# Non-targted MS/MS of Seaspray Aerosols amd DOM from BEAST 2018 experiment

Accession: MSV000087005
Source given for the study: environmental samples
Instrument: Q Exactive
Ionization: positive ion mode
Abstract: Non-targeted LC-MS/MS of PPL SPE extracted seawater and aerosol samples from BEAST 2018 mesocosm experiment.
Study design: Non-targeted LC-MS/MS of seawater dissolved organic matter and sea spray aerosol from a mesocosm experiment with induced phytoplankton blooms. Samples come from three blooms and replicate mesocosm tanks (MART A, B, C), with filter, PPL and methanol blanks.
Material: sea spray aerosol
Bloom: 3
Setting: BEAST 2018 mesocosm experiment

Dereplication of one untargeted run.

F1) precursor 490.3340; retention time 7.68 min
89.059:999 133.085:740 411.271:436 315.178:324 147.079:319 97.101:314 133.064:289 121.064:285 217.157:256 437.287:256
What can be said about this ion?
Ion C25H48NO8+, likely [M+NH4]+ of C25H44O8; structure open. (p = 0.99).
Fragment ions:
- 89.059 = C4H9O2+
- 97.101 = C7H13+
- 121.064 = C8H9O+
- 133.064 = C9H9O+
- 133.085 = C6H13O3+
- 147.079 = C10H11O+
- 217.157 = C15H21O+
- 315.178 = C16H27O6+
- 411.271 = C23H39O6+
- 437.287 = C25H41O6+

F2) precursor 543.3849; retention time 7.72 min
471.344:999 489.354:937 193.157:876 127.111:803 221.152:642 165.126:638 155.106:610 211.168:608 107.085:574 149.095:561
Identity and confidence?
Ion C30H55O8+, likely [M+H]+ of C30H54O8; structure open. Likely class: Prenol lipids. (p = 0.93).
Fragment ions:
- 107.085 = C8H11+
- 127.111 = C8H15O+
- 149.095 = C10H13O+
- 155.106 = C9H15O2+
- 165.126 = C11H17O+
- 193.157 = C13H21O+
- 211.168 = C13H23O2+
- 221.152 = C14H21O2+
- 471.344 = C30H47O4+
- 489.354 = C30H49O5+

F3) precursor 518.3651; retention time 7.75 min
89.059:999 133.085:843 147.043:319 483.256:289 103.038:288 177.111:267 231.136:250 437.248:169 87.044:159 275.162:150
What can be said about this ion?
Ion C27H52NO8+, likely [M+NH4]+ of C27H48O8; structure open. (p = 0.95).
Fragment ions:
- 87.044 = C4H7O2+
- 103.038 = C4H7O3+
- 147.043 = C9H7O2+
- 231.136 = C15H19O2+
- 275.162 = C17H23O3+

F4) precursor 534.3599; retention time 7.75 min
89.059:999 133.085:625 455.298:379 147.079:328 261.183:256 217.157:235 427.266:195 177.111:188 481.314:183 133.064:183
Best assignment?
Ion C27H52NO9+, likely [M+NH4]+ of C27H48O9; structure open. (p = 0.98).
Fragment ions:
- 89.059 = C4H9O2+
- 133.064 = C9H9O+
- 133.085 = C6H13O3+
- 147.079 = C10H11O+
- 177.111 = C8H17O4+
- 217.157 = C15H21O+
- 261.183 = C17H25O2+
- 455.298 = C25H43O7+
- 481.314 = C27H45O7+

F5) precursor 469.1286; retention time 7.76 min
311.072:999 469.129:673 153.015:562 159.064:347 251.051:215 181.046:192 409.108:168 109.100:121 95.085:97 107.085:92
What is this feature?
Ion C19H26NaO12+, likely [M+Na]+ of C19H26O12; structure open. Likely class: Carboxylic acids and derivatives. (p = 0.96).
Fragment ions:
- 95.085 = C7H11+
- 107.085 = C8H11+
- 109.100 = C8H13+
- 153.015 = C5H6NaO4+
- 159.064 = C7H11O4+
- 181.046 = C7H10NaO4+
- 251.051 = C10H12NaO6+
- 311.072 = C12H16NaO8+
- 409.108 = C17H22NaO10+
- 469.129 = C19H26NaO12+ (precursor)

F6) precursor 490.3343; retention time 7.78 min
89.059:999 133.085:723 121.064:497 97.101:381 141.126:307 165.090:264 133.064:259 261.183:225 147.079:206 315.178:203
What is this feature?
Ion C25H48NO8+, likely [M+NH4]+ of C25H44O8; structure open. (p = 0.99).
Fragment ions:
- 89.059 = C4H9O2+
- 97.101 = C7H13+
- 121.064 = C8H9O+
- 133.064 = C9H9O+
- 133.085 = C6H13O3+
- 141.126 = C9H17O+
- 147.079 = C10H11O+
- 165.090 = C10H13O2+
- 261.183 = C17H25O2+
- 315.178 = C16H27O6+

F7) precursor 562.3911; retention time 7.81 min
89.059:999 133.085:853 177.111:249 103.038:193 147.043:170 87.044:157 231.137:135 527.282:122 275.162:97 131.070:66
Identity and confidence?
Ion C29H56NO9+, likely [M+NH4]+ of C29H52O9; structure open. (p = 0.94).
Fragment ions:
- 87.044 = C4H7O2+
- 89.059 = C4H9O2+
- 103.038 = C4H7O3+
- 131.070 = C6H11O3+
- 133.085 = C6H13O3+
- 147.043 = C9H7O2+
- 177.111 = C8H17O4+
- 231.137 = C15H19O2+
- 275.162 = C17H23O3+

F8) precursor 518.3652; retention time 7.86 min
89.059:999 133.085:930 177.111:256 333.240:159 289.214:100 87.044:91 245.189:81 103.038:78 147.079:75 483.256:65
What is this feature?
Ion C27H52NO8+, likely [M+NH4]+ of C27H48O8; structure open. (p = 0.94).
Fragment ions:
- 87.044 = C4H7O2+
- 103.038 = C4H7O3+
- 147.079 = C10H11O+
- 245.189 = C17H25O+
